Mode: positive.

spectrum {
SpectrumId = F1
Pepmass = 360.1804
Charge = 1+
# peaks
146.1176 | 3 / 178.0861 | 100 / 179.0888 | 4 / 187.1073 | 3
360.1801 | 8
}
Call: Formula only (level 4): ion C20H26NO5+; adduct uncertain. Eluted at 435 s. Energy setting: 30.

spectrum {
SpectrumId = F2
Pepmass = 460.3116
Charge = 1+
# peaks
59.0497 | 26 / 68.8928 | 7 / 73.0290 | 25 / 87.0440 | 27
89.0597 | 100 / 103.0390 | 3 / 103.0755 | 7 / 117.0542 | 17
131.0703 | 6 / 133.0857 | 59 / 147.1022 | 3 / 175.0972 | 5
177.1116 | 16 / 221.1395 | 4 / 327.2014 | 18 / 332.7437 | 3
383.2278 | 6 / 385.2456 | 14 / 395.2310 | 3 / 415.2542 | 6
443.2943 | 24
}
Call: Fragment formulas: 89.0597 C4H9O2+, 87.0440 C4H7O2+. Likely formula C20H42O10 ([M+NH4]+, ion C20H46NO10+). Confidence 0.94. Eluted at 439 s. Energy setting: 30.
Ranked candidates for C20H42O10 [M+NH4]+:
  CC(O)COC(C)COCCOCCOCCOCCOCCOCCOCCO (in silico) 9%
  CC(CO)OCC(C)OCCOCCOCCOCCOCCOCCOCCO (in silico) 6%
  other 85%

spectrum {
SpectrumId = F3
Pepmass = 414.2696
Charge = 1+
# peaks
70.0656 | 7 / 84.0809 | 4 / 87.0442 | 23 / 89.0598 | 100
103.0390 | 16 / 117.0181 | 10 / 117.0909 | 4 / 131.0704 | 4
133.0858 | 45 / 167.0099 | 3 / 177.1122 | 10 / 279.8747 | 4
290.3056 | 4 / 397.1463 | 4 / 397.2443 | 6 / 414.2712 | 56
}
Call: Main product ions: 103.0390 C4H7O3+, 89.0598 C4H9O2+, 87.0442 C4H7O2+. Composition C18H40NO9+; not identified further. Confidence 0.99. Eluted at 441 s. Energy setting: 30.

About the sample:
Acquired on: Thermo Scientific Q Exactive Plus
Accession: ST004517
